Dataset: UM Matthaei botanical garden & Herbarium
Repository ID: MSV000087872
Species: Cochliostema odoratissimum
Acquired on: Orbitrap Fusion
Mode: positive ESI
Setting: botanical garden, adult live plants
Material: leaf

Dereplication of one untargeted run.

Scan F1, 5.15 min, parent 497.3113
81.070 <4523> <C6H9+>, 99.081 <1964> <C6H11O+>, 109.101 <2489> <C8H13+>, 133.101 <1656> <C10H13+>, 145.122 <1037> <C8H17O2+>, 179.143 <947> <C12H19O+>, 191.143 <3298> <C13H19O+>, 227.107 <1567> <C15H15O2+>, 229.122 <1937> <C15H17O2+>, 247.132 <2396> <C15H19O3+>, 251.143 <1526> <C18H19O+>, 279.138 <6884>, 281.153 <1686>, 291.174 <1045>, 297.148 <7421>, 299.164 <1742>, 309.185 <7856>, 315.158 <1073>, 325.180 <1637>, 327.195 <3264>, 379.263 <1428> <C26H35O2+>, 389.247 <2263>, 407.258 <6967> <C27H35O3+ (loss of H10O5)>, 425.268 <9999> <C27H37O4+ (loss of H8O4)>, 443.279 <7719> <C27H39O5+ (loss of 3 H2O)>, 461.289 <4865> <C27H41O6+ (loss of 2 H2O)>, 479.300 <4067> <C27H43O7+ (loss of H2O)>, 497.311 <7182> <precursor>
Call: C27H45O8+; most likely C27H44O8 as [M+H]+. No structure assigned. Likely class: Steroids and steroid derivatives.

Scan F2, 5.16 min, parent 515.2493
85.029 <841> <C4H5O2+>, 103.039 <842> <C4H7O3+>, 107.086 <617> <C8H11+>, 109.065 <618> <C7H9O+>, 127.039 <1622> <C6H7O3+>, 133.101 <5019> <C10H13+>, 135.080 <446> <C9H11O+>, 137.096 <2668> <C9H13O+>, 145.050 <1533> <C6H9O4+>, 149.132 <483> <C11H17+>, 163.060 <1112> <C6H11O5+>, 173.133 <539> <C13H17+>, 191.143 <9999> <C13H19O+>, 209.153 <687> <C13H21O2+>
Call: Ion formula C25H39O11+; adduct and structure open.

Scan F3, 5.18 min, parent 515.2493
66.043 <386>, 85.029 <663> <C4H5O2+>, 103.039 <1087> <C4H7O3+>, 107.086 <848> <C8H11+>, 109.065 <624> <C7H9O+>, 111.067 <323>, 127.039 <1870> <C6H7O3+>, 133.101 <6703> <C10H13+>, 137.096 <3415> <C9H13O+>, 145.050 <1576> <C6H9O4+>, 149.132 <583> <C11H17+>, 163.039 <469> <C9H7O3+>, 173.132 <576> <C13H17+>, 177.055 <2315> <C10H9O3+>, 191.143 <9999> <C13H19O+>, 209.153 <882> <C13H21O2+>, 311.129 <342>
Call: Ion formula C25H39O11+; adduct and structure open.

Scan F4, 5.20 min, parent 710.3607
54.981 <334>, 69.034 <482> <C4H5O+>, 85.029 <564> <C4H5O2+>, 87.045 <586> <C4H7O2+>, 97.029 <887> <C5H5O2+>, 105.070 <493> <C8H9+>, 109.102 <968> <C8H13+>, 115.039 <2575> <C5H7O3+>, 133.049 <2147> <C5H9O4+>, 145.050 <429> <C6H9O4+>, 145.069 <406>, 145.101 <790> <C11H13+>, 177.054 <2203>, 201.164 <9999> <C15H21+>, 203.180 <688> <C15H23+>, 219.174 <2402> <C15H23O+>, 262.289 <400>, 306.171 <375>, 336.683 <687>, 336.720 <688>, 362.248 <468> <C25H32NO+>, 486.550 <440>
Call: C32H56NO16+; most likely C32H52O16 as [M+NH4]+. No structure assigned. Likely class: Prenol lipids.

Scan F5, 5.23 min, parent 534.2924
85.029 <4345> <C4H5O2+>, 97.029 <353>, 99.045 <322>, 99.081 <341>, 103.039 <4267> <C4H7O3+>, 109.029 <486> <C6H5O2+>, 119.086 <2571> <C9H11+>, 127.039 <6044> <C6H7O3+>, 133.101 <3889> <C10H13+>, 135.117 <499> <C10H15+>, 145.049 <7861> <C6H9O4+>, 163.060 <8285> <C6H11O5+>, 175.148 <9999> <C13H19+>, 187.060 <862> <C8H11O5+>, 193.159 <2085> <C13H21O+>, 205.070 <551> <C8H13O6+>, 211.169 <1459> <C13H23O2+>, 271.081 <900> <C12H15O7+>, 289.092 <640> <C12H17O8+>, 307.102 <2052> <C12H19O9+>
Call: C25H44NO11+; most likely C25H40O11 as [M+NH4]+. No structure assigned. Likely class: Saccharolipids.

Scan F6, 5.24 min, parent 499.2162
175.148 <68> <C13H19+>, 283.080 <170> <C11H16NaO7+>, 285.094 <152> <C11H18NaO7+>, 287.073 <79> <C10H16NaO8+>, 295.061 <60>, 329.084 <75> <C12H18NaO9+>, 345.079 <1163> <C12H18NaO10+>, 347.095 <1080> <C12H20NaO10+>, 355.172 <199> <C16H28NaO7+>, 397.182 <87> <C18H30NaO8+>, 437.215 <935> <C21H34NaO8+ (loss of CH2O3)>, 439.193 <375> <C20H32NaO9+ (loss of C2H4O2)>, 481.204 <144> <C22H34NaO10+ (loss of H2O)>, 499.215 <9999> <precursor>
Call: C22H36NaO11+; most likely C22H36O11 as [M+Na]+. No structure assigned.
Chance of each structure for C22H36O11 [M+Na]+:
  C=CC(C)(CCC=C(C)CO)OC1OC(COC(=O)CC(C)(O)CC(=O)O)C(O)C(O)C1O (in silico) (14%)
  other (86%)

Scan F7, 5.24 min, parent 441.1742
193.120 <223> <C10H18NaO2+>, 227.053 <188> <C8H12NaO6+>, 243.047 <532> <C8H12NaO7+>, 245.063 <530> <C8H14NaO7+>, 287.037 <1977> <C9H12NaO9+>, 289.053 <1774> <C9H14NaO9+>, 355.173 <912> <C16H28NaO7+ (loss of C3H2O3)>, 397.183 <4426> <C18H30NaO8+ (loss of CO2)>, 441.173 <9999> <precursor>
Call: C19H30NaO10+; most likely C19H30O10 as [M+Na]+. No structure assigned.

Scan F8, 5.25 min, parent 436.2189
59.050 <629> <C3H7O+>, 69.034 <494> <C4H5O+>, 69.071 <2934> <C5H9+>, 81.070 <1290> <C6H9+>, 83.050 <508> <C5H7O+>, 83.086 <431>, 85.029 <3012> <C4H5O2+>, 85.065 <1084> <C5H9O+>, 87.008 <652>, 91.055 <355> <C7H7+>, 93.070 <7016> <C7H9+>, 95.086 <3977> <C7H11+>, 97.029 <1643> <C5H5O2+>, 97.065 <1191> <C6H9O+>, 99.045 <390>, 105.019 <5307>, 107.086 <4055> <C8H11+>, 109.029 <654> <C6H5O2+>, 109.102 <2466> <C8H13+>, 123.117 <543> <C9H15+>, 127.039 <4558> <C6H7O3+>, 135.117 <9999> <C10H15+>, 145.050 <3215> <C6H9O4+>, 153.127 <5263> <C10H17O+>, 159.029 <539> <C6H7O5+>, 171.138 <349>, 231.050 <1471> <C9H11O7+>, 249.060 <647> <C9H13O8+>
Call: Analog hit: 2-[(2E)-4-hydroxy-3,7-dimethylocta-2,6-dienoxy]-6-(hydroxymethyl)oxane-3,4,5-triol | CC(C)=CCC(O)C(C)=CCOC1OC(CO)C(O)C(O)C1O | [M+NH4]+ | delta +86.0004 | +C3H2O3. (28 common, 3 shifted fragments) That gives C19H30O10 ([M+NH4]+). Most simply a malonyl group added, position undetermined. The scaffold is a hypothesis.

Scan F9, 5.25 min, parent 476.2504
85.029 <720> <C4H5O2+>, 95.086 <373>, 99.081 <357>, 105.019 <561> <C3H5O4+>, 119.086 <2636> <C9H11+>, 127.039 <793> <C6H7O3+>, 133.101 <3974> <C10H13+>, 135.117 <468> <C10H15+>, 145.049 <539> <C6H9O4+>, 175.148 <9999> <C13H19+>, 193.159 <2978> <C13H21O+>, 211.169 <2302> <C13H23O2+>
Call: C22H38NO10+; most likely C22H34O10 as [M+NH4]+. No structure assigned.
Chance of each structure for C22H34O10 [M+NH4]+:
  CC1=CC(=O)CC(C)(C)C1CCC(C)OC1OC(COC(=O)CC(=O)O)C(O)C(O)C1O (38%)
  CC(=O)CCC1=C(C)CC(OC2OC(COC(=O)CC(=O)O)C(O)C(O)C2O)CC1(C)C (in silico) (4%)
  other (58%)

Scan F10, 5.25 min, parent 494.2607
69.071 <1278> <C5H9+>, 85.029 <4826> <C4H5O2+>, 85.065 <518> <C5H9O+>, 91.055 <345>, 93.070 <6044> <C7H9+>, 95.086 <1655> <C7H11+>, 97.029 <817> <C5H5O2+>, 97.065 <576> <C6H9O+>, 99.044 <603> <C5H7O2+>, 103.039 <5507> <C4H7O3+>, 107.086 <2494> <C8H11+>, 109.029 <471> <C6H5O2+>, 109.101 <1186> <C8H13+>, 127.039 <7948> <C6H7O3+>, 135.117 <7983> <C10H15+>, 145.049 <9062> <C6H9O4+>, 153.127 <9999> <C10H17O+>, 163.060 <9125> <C6H11O5+>, 167.070 <322>, 171.138 <1482> <C10H19O2+>, 187.060 <704> <C8H11O5+>, 205.071 <882> <C8H13O6+>, 271.082 <1226> <C12H15O7+>, 289.091 <920> <C12H17O8+>, 307.103 <2149> <C12H19O9+>
Call: C22H40NO11+; most likely C22H36O11 as [M+NH4]+. No structure assigned.

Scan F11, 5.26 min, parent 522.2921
69.071 <1079> <C5H9+>, 81.071 <660> <C6H9+>, 85.029 <5312> <C4H5O2+>, 85.065 <656> <C5H9O+>, 91.055 <542> <C7H7+>, 93.070 <6489> <C7H9+>, 95.086 <2434> <C7H11+>, 97.029 <1268> <C5H5O2+>, 97.065 <1243> <C6H9O+>, 103.039 <4882> <C4H7O3+>, 107.086 <2986> <C8H11+>, 109.029 <777> <C6H5O2+>, 109.101 <1693> <C8H13+>, 127.039 <9213> <C6H7O3+>, 135.117 <9999> <C10H15+>, 145.050 <9696> <C6H9O4+>, 153.127 <5283> <C10H17O+>, 163.060 <9125> <C6H11O5+>, 187.061 <1024> <C8H11O5+>, 205.071 <1025> <C8H13O6+>, 271.082 <1656> <C12H15O7+>, 289.092 <992> <C12H17O8+>, 291.743 <647>, 300.686 <687>, 307.103 <3823> <C12H19O9+>, 336.704 <790>
Call: C24H44NO11+; most likely C24H40O11 as [M+NH4]+. No structure assigned.

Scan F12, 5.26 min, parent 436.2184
59.050 <518> <C3H7O+>, 69.035 <440> <C4H5O+>, 69.071 <1898> <C5H9+>, 81.071 <845> <C6H9+>, 85.029 <2300> <C4H5O2+>, 85.065 <703> <C5H9O+>, 87.009 <517>, 93.070 <5556> <C7H9+>, 95.086 <2685> <C7H11+>, 97.029 <1255> <C5H5O2+>, 97.065 <892> <C6H9O+>, 99.045 <312>, 105.019 <3579>, 107.086 <2910> <C8H11+>, 109.029 <715> <C6H5O2+>, 109.102 <1750> <C8H13+>, 123.117 <343> <C9H15+>, 127.039 <2998> <C6H7O3+>, 135.117 <6713> <C10H15+>, 145.050 <2457> <C6H9O4+>, 153.127 <9999> <C10H17O+>, 159.030 <460> <C6H7O5+>, 171.138 <2012>, 231.050 <918> <C9H11O7+>, 249.061 <458> <C9H13O8+>
Call: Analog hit: 2-[(2E)-4-hydroxy-3,7-dimethylocta-2,6-dienoxy]-6-(hydroxymethyl)oxane-3,4,5-triol | CC(C)=CCC(O)C(C)=CCOC1OC(CO)C(O)C(O)C1O | [M+NH4]+ | delta +86.0004 | +C3H2O3. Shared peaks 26, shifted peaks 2. Formula C19H30O10, [M+NH4]+. Likely change: a malonyl group added. The link is tentative.

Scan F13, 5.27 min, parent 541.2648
85.029 <334>, 109.102 <1743> <C8H13+>, 121.065 <934> <C8H9O+>, 127.039 <456> <C6H7O3+>, 133.101 <542> <C10H13+>, 135.080 <2369> <C9H11O+>, 145.049 <438> <C6H9O4+>, 147.080 <869> <C10H11O+>, 157.101 <307>, 161.096 <6537> <C11H13O+>, 163.060 <361>, 175.112 <936> <C12H15O+>, 189.128 <498> <C13H17O+>, 189.164 <1147> <C14H21+>, 199.148 <324>, 217.159 <9999> <C15H21O+>, 235.169 <3174> <C15H23O2+>
Call: Ion formula C27H41O11+; adduct and structure open.

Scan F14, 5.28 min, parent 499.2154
283.078 <336> <C11H16NaO7+>, 285.062 <71>, 285.094 <225> <C11H18NaO7+>, 287.074 <82> <C10H16NaO8+>, 345.079 <1932> <C12H18NaO10+>, 347.095 <1689> <C12H20NaO10+>, 355.172 <248> <C16H28NaO7+>, 437.214 <600> <C21H34NaO8+ (loss of CH2O3)>, 439.194 <235> <C20H32NaO9+ (loss of C2H4O2)>, 499.215 <9999> <precursor>
Call: C22H36NaO11+; most likely C22H36O11 as [M+Na]+. No structure assigned.
Chance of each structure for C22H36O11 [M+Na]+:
  C=CC(C)(CCC=C(C)CO)OC1OC(COC(=O)CC(C)(O)CC(=O)O)C(O)C(O)C1O (in silico) (14%)
  other (86%)

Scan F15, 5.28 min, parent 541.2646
109.101 <1824> <C8H13+>, 121.065 <872> <C8H9O+>, 127.039 <702> <C6H7O3+>, 133.101 <544> <C10H13+>, 135.080 <2490> <C9H11O+>, 145.049 <428> <C6H9O4+>, 147.081 <1026> <C10H11O+>, 161.096 <6889> <C11H13O+>, 175.112 <796> <C12H15O+>, 189.127 <436> <C13H17O+>, 189.163 <1503> <C14H21+>, 217.159 <9999> <C15H21O+>, 235.169 <3564> <C15H23O2+>
Call: Ion formula C27H41O11+; adduct and structure open.

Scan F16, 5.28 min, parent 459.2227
69.034 <969> <C4H5O+>, 71.050 <1045> <C4H7O+>, 81.071 <2236> <C6H9+>, 85.029 <3513> <C4H5O2+>, 93.070 <2741> <C7H9+>, 95.086 <1127> <C7H11+>, 97.029 <1885> <C5H5O2+>, 99.045 <962> <C5H7O2+>, 103.039 <4108> <C4H7O3+>, 107.086 <1999> <C8H11+>, 109.029 <2383> <C6H5O2+>, 115.040 <1042> <C5H7O3+>, 119.086 <1319> <C9H11+>, 127.039 <9999> <C6H7O3+>, 135.117 <4719> <C10H15+>, 145.050 <4345> <C6H9O4+>, 153.127 <3261> <C10H17O+>, 161.133 <724> <C12H17+>, 165.128 <842> <C11H17O+>, 167.071 <799> <C9H11O3+>, 173.096 <948> <C12H13O+>, 175.149 <868> <C13H19+>, 187.060 <3386> <C8H11O5+>, 191.107 <1896> <C12H15O2+>, 261.150 <1296> <C16H21O3+>, 315.180 <846> <C16H27O6+>, 339.180 <1239> <C18H27O6+>, 459.217 <1041>
Call: Ion formula C22H35O10+; adduct and structure open.

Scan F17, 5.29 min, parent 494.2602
69.071 <676> <C5H9+>, 81.070 <610> <C6H9+>, 85.029 <5908> <C4H5O2+>, 93.070 <6201> <C7H9+>, 95.086 <1586> <C7H11+>, 97.029 <964> <C5H5O2+>, 99.045 <820> <C5H7O2+>, 103.039 <5375> <C4H7O3+>, 107.086 <2956> <C8H11+>, 109.101 <1732> <C8H13+>, 127.039 <8090> <C6H7O3+>, 135.117 <8207> <C10H15+>, 145.050 <9862> <C6H9O4+>, 153.127 <4953> <C10H17O+>, 163.060 <9872> <C6H11O5+>, 167.070 <9999> <C9H11O3+>, 168.074 <5219>, 187.060 <1582> <C8H11O5+>, 223.133 <836> <C13H19O3+>, 229.143 <785> <C12H21O4+>, 244.769 <630>, 271.080 <1214> <C12H15O7+>, 289.092 <1205> <C12H17O8+>, 297.170 <1817> <C16H25O5+>, 307.102 <2486> <C12H19O9+>
Call: C22H40NO11+; most likely C22H36O11 as [M+NH4]+. No structure assigned.

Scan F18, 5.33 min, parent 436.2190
55.055 <319> <C4H7+>, 59.050 <659> <C3H7O+>, 67.055 <331> <C5H7+>, 69.034 <612> <C4H5O+>, 69.071 <3027> <C5H9+>, 81.070 <1395> <C6H9+>, 83.050 <522> <C5H7O+>, 83.086 <377>, 85.029 <2644> <C4H5O2+>, 85.065 <1170> <C5H9O+>, 87.008 <708>, 93.070 <8217> <C7H9+>, 95.086 <4917> <C7H11+>, 97.029 <1694> <C5H5O2+>, 97.065 <1542> <C6H9O+>, 99.045 <501>, 105.019 <3899>, 107.086 <4890> <C8H11+>, 109.029 <673> <C6H5O2+>, 109.101 <3100> <C8H13+>, 123.117 <679> <C9H15+>, 127.039 <4875> <C6H7O3+>, 135.117 <9999> <C10H15+>, 145.050 <3647> <C6H9O4+>, 153.127 <4184> <C10H17O+>, 159.029 <623> <C6H7O5+>, 231.050 <1826> <C9H11O7+>, 249.061 <853> <C9H13O8+>
Call: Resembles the [M+NH4]+ spectrum of 2-[(2E)-4-hydroxy-3,7-dimethylocta-2,6-dienoxy]-6-(hydroxymethyl)oxane-3,4,5-triol (CC(C)=CCC(O)C(C)=CCOC1OC(CO)C(O)C(O)C1O, m/z 350.2173); the precursor differs by +C3H2O3. 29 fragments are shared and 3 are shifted. That gives C19H30O10 ([M+NH4]+). Reads as a malonyl group added. The formula is firmer than the structure.

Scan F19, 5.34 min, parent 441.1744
193.120 <345> <C10H18NaO2+>, 201.037 <142>, 227.051 <222>, 243.048 <942> <C8H12NaO7+>, 245.063 <936> <C8H14NaO7+>, 271.042 <151>, 287.037 <2856> <C9H12NaO9+>, 289.053 <3051> <C9H14NaO9+>, 355.173 <726> <C16H28NaO7+ (loss of C3H2O3)>, 397.183 <4160> <C18H30NaO8+ (loss of CO2)>, 441.173 <9999> <precursor>
Call: C19H30NaO10+; most likely C19H30O10 as [M+Na]+. No structure assigned.

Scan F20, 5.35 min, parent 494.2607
69.034 <507> <C4H5O+>, 69.071 <1395> <C5H9+>, 81.071 <939> <C6H9+>, 85.029 <5859> <C4H5O2+>, 85.066 <1048> <C5H9O+>, 91.055 <567> <C7H7+>, 93.070 <7636> <C7H9+>, 95.086 <2254> <C7H11+>, 97.029 <1843> <C5H5O2+>, 97.065 <762> <C6H9O+>, 99.045 <536> <C5H7O2+>, 103.039 <4599> <C4H7O3+>, 107.086 <2937> <C8H11+>, 109.029 <561> <C6H5O2+>, 109.101 <2085> <C8H13+>, 123.117 <430> <C9H15+>, 127.039 <9999> <C6H7O3+>, 135.117 <9662> <C10H15+>, 145.049 <9081> <C6H9O4+>, 153.127 <1860> <C10H17O+>, 163.060 <5356> <C6H11O5+>, 165.092 <417> <C10H13O2+>, 167.072 <476>, 187.061 <1176> <C8H11O5+>, 205.070 <2890> <C8H13O6+>, 271.081 <1771> <C12H15O7+>, 289.092 <3125> <C12H17O8+>, 307.102 <4919> <C12H19O9+>
Call: C22H40NO11+; most likely C22H36O11 as [M+NH4]+. No structure assigned.

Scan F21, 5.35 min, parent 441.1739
193.120 <262> <C10H18NaO2+>, 201.037 <132>, 227.053 <162>, 243.047 <899> <C8H12NaO7+>, 245.063 <950> <C8H14NaO7+>, 271.042 <211> <C9H12NaO8+>, 287.037 <2663> <C9H12NaO9+>, 289.053 <2964> <C9H14NaO9+>, 355.173 <663> <C16H28NaO7+ (loss of C3H2O3)>, 397.183 <4167> <C18H30NaO8+ (loss of CO2)>, 441.173 <9999> <precursor>
Call: C19H30NaO10+; most likely C19H30O10 as [M+Na]+. No structure assigned.

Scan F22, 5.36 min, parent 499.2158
94.109 <79>, 98.976 <87>, 99.942 <97>, 151.994 <84>, 174.015 <96>, 177.007 <100>, 184.792 <83>, 185.042 <206> <C6H10NaO5+>, 202.254 <92>, 219.017 <179>, 233.922 <90>, 251.095 <115>, 275.115 <91>, 283.079 <233> <C11H16NaO7+>, 285.096 <108>, 287.074 <103> <C10H16NaO8+>, 295.058 <215>, 329.084 <164> <C12H18NaO9+>, 345.079 <1399> <C12H18NaO10+>, 347.095 <1308> <C12H20NaO10+>, 347.431 <109>, 355.171 <161>, 437.214 <533> <C21H34NaO8+ (loss of CH2O3)>, 439.195 <308> <C20H32NaO9+ (loss of C2H4O2)>, 469.201 <130>, 499.215 <9999> <precursor>
Call: C22H36NaO11+; most likely C22H36O11 as [M+Na]+. No structure assigned.
Chance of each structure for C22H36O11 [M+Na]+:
  C=CC(C)(CCC=C(C)CO)OC1OC(COC(=O)CC(C)(O)CC(=O)O)C(O)C(O)C1O (in silico) (14%)
  other (86%)
